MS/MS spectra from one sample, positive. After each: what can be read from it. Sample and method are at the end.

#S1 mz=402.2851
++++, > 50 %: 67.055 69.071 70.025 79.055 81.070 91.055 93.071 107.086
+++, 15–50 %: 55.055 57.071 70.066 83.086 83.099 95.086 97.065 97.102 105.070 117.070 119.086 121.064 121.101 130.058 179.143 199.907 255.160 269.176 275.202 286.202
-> Ion formula C21H40NO6+; adduct and structure open. CE 27.5.
Annotated peaks: 55.055 C4H7+; 57.071 C4H9+; 67.055 C5H7+; 69.071 C5H9+; 79.055 C6H7+; 81.070 C6H9+; 83.086 C6H11+; 91.055 C7H7+; 93.071 C7H9+; 95.086 C7H11+; 97.065 C6H9O+; 97.102 C7H13+; 105.070 C8H9+; 107.086 C8H11+; 117.070 C9H9+; 119.086 C9H11+; 121.064 C8H9O+; 121.101 C9H13+; 179.143 C12H19O+; 255.160 C14H23O4+; 275.202 C18H27O2+; 286.202 C15H28NO4+

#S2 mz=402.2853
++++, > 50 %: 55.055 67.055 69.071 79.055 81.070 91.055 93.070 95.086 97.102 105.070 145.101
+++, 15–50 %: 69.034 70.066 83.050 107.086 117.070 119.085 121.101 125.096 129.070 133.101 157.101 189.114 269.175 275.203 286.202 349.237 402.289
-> Ion formula C21H40NO6+; adduct and structure open. CE 27.5.
Annotated peaks: 55.055 C4H7+; 67.055 C5H7+; 69.034 C4H5O+; 69.071 C5H9+; 79.055 C6H7+; 81.070 C6H9+; 83.050 C5H7O+; 91.055 C7H7+; 93.070 C7H9+; 95.086 C7H11+; 97.102 C7H13+; 105.070 C8H9+; 107.086 C8H11+; 117.070 C9H9+; 119.085 C9H11+; 121.101 C9H13+; 125.096 C8H13O+; 129.070 C10H9+; 133.101 C10H13+; 145.101 C11H13+; 157.101 C12H13+; 189.114 C12H15NO+•; 269.175 C15H25O4+; 286.202 C15H28NO4+; 349.237 C21H33O4+; 402.289 precursor

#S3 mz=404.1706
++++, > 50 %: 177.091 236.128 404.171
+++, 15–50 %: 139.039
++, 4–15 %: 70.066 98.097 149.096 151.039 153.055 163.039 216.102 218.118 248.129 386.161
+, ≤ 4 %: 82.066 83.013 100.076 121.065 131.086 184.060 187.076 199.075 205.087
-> Ion C21H26NO7+, likely [M+H]+ of C21H25NO7; structure open. CE 27.5.
Annotated peaks: 70.066 C4H8N+; 82.066 C5H8N+; 83.013 C4H3O2+; 98.097 C6H12N+; 100.076 C5H10NO+; 121.065 C8H9O+; 131.086 C10H11+; 139.039 C7H7O3+; 149.096 C10H13O+; 151.039 C8H7O3+; 153.055 C8H9O3+; 163.039 C9H7O3+; 177.091 C11H13O2+; 184.060 C8H10NO4+; 187.076 C12H11O2+; 199.075 C13H11O2+; 205.087 C12H13O3+; 216.102 C13H14NO2+; 218.118 C13H16NO2+; 236.128 C13H18NO3+; 248.129 C14H18NO3+; 386.161 C21H24NO6+; 404.171 precursor

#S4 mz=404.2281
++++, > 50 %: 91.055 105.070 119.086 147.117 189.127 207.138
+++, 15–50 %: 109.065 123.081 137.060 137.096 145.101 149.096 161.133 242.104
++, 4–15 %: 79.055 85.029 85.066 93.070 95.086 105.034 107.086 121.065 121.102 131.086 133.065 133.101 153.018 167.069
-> Ion C19H34NO8+, likely [M+NH4]+ of C19H30O8; structure open. CE 27.5.
Annotated peaks: 79.055 C6H7+; 85.029 C4H5O2+; 85.066 C5H9O+; 91.055 C7H7+; 93.070 C7H9+; 95.086 C7H11+; 105.034 C7H5O+; 105.070 C8H9+; 107.086 C8H11+; 109.065 C7H9O+; 119.086 C9H11+; 121.065 C8H9O+; 121.102 C9H13+; 123.081 C8H11O+; 131.086 C10H11+; 133.065 C9H9O+; 133.101 C10H13+; 137.060 C8H9O2+; 137.096 C9H13O+; 145.101 C11H13+; 147.117 C11H15+; 149.096 C10H13O+; 153.018 C7H5O4+; 161.133 C12H17+; 189.127 C13H17O+; 207.138 C13H19O2+

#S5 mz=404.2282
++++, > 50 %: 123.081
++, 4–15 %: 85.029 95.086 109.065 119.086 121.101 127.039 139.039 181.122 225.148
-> Ion C19H34NO8+, likely [M+NH4]+ of C19H30O8; structure open. CE 27.5.
Annotated peaks: 85.029 C4H5O2+; 95.086 C7H11+; 109.065 C7H9O+; 119.086 C9H11+; 121.101 C9H13+; 123.081 C8H11O+; 127.039 C6H7O3+; 139.039 C7H7O3+; 181.122 C11H17O2+; 225.148 C13H21O3+
Structure candidates for C19H30O8 [M+NH4]+, most likely first: CC1=CC(=O)CC(C)(C)C1C1OC1C(C)OC1OC(CO)C(O)C(O)C1O (in silico) 7%; CC(=O)CCC1=C(C)C(=O)C(OC2OC(CO)C(O)C(O)C2O)CC1(C)C 6%; other 87%

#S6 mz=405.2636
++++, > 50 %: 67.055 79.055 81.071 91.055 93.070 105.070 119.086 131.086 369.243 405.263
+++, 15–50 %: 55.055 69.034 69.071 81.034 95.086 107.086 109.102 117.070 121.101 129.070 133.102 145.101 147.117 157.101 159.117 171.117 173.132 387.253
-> Ion formula C24H37O5+; adduct and structure open. CE 27.5.
Annotated peaks: 55.055 C4H7+; 67.055 C5H7+; 69.034 C4H5O+; 69.071 C5H9+; 79.055 C6H7+; 81.034 C5H5O+; 81.071 C6H9+; 91.055 C7H7+; 93.070 C7H9+; 95.086 C7H11+; 105.070 C8H9+; 107.086 C8H11+; 109.102 C8H13+; 117.070 C9H9+; 119.086 C9H11+; 121.101 C9H13+; 129.070 C10H9+; 131.086 C10H11+; 133.102 C10H13+; 145.101 C11H13+; 147.117 C11H15+; 157.101 C12H13+; 159.117 C12H15+; 171.117 C13H15+; 173.132 C13H17+; 369.243 C24H33O3+; 387.253 C24H35O4+; 405.263 precursor

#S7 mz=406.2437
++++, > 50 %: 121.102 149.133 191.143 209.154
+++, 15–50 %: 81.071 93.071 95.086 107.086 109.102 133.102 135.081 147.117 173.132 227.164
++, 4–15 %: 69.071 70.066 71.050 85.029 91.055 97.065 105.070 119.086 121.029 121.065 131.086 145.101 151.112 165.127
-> Ion formula C19H36NO8+; adduct and structure open. CE 27.5.
Annotated peaks: 69.071 C5H9+; 71.050 C4H7O+; 81.071 C6H9+; 85.029 C4H5O2+; 91.055 C7H7+; 93.071 C7H9+; 95.086 C7H11+; 97.065 C6H9O+; 105.070 C8H9+; 107.086 C8H11+; 109.102 C8H13+; 119.086 C9H11+; 121.029 C7H5O2+; 121.065 C8H9O+; 121.102 C9H13+; 131.086 C10H11+; 133.102 C10H13+; 135.081 C9H11O+; 145.101 C11H13+; 147.117 C11H15+; 149.133 C11H17+; 151.112 C10H15O+; 165.127 C11H17O+; 173.132 C13H17+; 191.143 C13H19O+; 209.154 C13H21O2+; 227.164 C13H23O3+

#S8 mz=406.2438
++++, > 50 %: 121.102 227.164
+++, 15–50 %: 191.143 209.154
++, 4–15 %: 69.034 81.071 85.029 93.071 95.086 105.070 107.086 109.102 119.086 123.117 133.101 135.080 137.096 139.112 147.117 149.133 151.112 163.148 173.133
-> Ion C19H36NO8+, likely [M+NH4]+ of C19H32O8; structure open. CE 27.5.
Annotated peaks: 69.034 C4H5O+; 81.071 C6H9+; 85.029 C4H5O2+; 93.071 C7H9+; 95.086 C7H11+; 105.070 C8H9+; 107.086 C8H11+; 109.102 C8H13+; 119.086 C9H11+; 121.102 C9H13+; 123.117 C9H15+; 133.101 C10H13+; 135.080 C9H11O+; 137.096 C9H13O+; 139.112 C9H15O+; 147.117 C11H15+; 149.133 C11H17+; 151.112 C10H15O+; 163.148 C12H19+; 173.133 C13H17+; 191.143 C13H19O+; 209.154 C13H21O2+; 227.164 C13H23O3+

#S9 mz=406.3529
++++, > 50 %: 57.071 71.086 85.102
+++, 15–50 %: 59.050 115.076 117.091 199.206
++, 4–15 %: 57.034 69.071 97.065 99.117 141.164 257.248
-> Ion C22H48NO5+, likely [M+NH4]+ of C22H44O5; structure open. CE 27.5.
Annotated peaks: 57.034 C3H5O+; 57.071 C4H9+; 59.050 C3H7O+; 69.071 C5H9+; 71.086 C5H11+; 85.102 C6H13+; 97.065 C6H9O+; 99.117 C7H15+; 115.076 C6H11O2+; 117.091 C6H13O2+; 141.164 C10H21+; 199.206 C13H27O+; 257.248 C16H33O2+

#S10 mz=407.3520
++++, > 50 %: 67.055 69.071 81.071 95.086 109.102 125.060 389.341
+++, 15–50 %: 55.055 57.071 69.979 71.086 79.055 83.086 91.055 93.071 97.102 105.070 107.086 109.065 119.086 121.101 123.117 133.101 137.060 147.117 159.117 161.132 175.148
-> Ion formula C26H47O3+; adduct and structure open. CE 27.5.
Annotated peaks: 55.055 C4H7+; 57.071 C4H9+; 67.055 C5H7+; 69.071 C5H9+; 71.086 C5H11+; 79.055 C6H7+; 81.071 C6H9+; 83.086 C6H11+; 91.055 C7H7+; 93.071 C7H9+; 95.086 C7H11+; 97.102 C7H13+; 105.070 C8H9+; 107.086 C8H11+; 109.065 C7H9O+; 109.102 C8H13+; 119.086 C9H11+; 121.101 C9H13+; 123.117 C9H15+; 125.060 C7H9O2+; 133.101 C10H13+; 137.060 C8H9O2+; 147.117 C11H15+; 159.117 C12H15+; 161.132 C12H17+; 175.148 C13H19+; 389.341 C26H45O2+

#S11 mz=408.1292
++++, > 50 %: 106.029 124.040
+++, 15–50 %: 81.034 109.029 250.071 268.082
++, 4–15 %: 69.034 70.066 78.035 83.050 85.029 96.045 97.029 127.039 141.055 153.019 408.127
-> Ion C19H22NO9+, likely [M+H]+ of C19H21NO9; structure open. Likely class: Organooxygen compounds. CE 27.5.
Annotated peaks: 69.034 C4H5O+; 70.066 C4H8N+; 78.035 C5H4N+; 81.034 C5H5O+; 83.050 C5H7O+; 85.029 C4H5O2+; 96.045 C5H6NO+; 97.029 C5H5O2+; 106.029 C6H4NO+; 109.029 C6H5O2+; 124.040 C6H6NO2+; 127.039 C6H7O3+; 141.055 C7H9O3+; 153.019 C7H5O4+; 250.071 C12H12NO5+; 268.082 C12H14NO6+; 408.127 precursor
Structure candidates for C19H21NO9 [M+H]+, most likely first: COc1cc(O)ccc1OC1OC(COC(=O)c2cccnc2)C(O)C(O)C1O (in silico) 10%; COc1cc(OC2OC(COC(=O)c3cccnc3)C(O)C(O)C2O)ccc1O (in silico) 4%; other 86%

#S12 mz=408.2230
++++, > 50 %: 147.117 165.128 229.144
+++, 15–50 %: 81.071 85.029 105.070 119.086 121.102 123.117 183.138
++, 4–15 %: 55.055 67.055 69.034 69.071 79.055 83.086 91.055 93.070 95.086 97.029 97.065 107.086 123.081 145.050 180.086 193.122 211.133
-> Ion C18H34NO9+, likely [M+NH4]+ of C18H30O9; structure open. CE 27.5.
Annotated peaks: 55.055 C4H7+; 67.055 C5H7+; 69.034 C4H5O+; 69.071 C5H9+; 79.055 C6H7+; 81.071 C6H9+; 83.086 C6H11+; 85.029 C4H5O2+; 91.055 C7H7+; 93.070 C7H9+; 95.086 C7H11+; 97.029 C5H5O2+; 97.065 C6H9O+; 105.070 C8H9+; 107.086 C8H11+; 119.086 C9H11+; 121.102 C9H13+; 123.081 C8H11O+; 123.117 C9H15+; 145.050 C6H9O4+; 147.117 C11H15+; 165.128 C11H17O+; 180.086 C6H14NO5+; 183.138 C11H19O2+; 193.122 C12H17O2+; 211.133 C12H19O3+; 229.144 C12H21O4+

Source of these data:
Source given for the study: Calliandra haematocephala
MS platform: Q Exactive
Study: Reference metabolome of Calliandra haematocephala, several tissues, redundant spectra removed
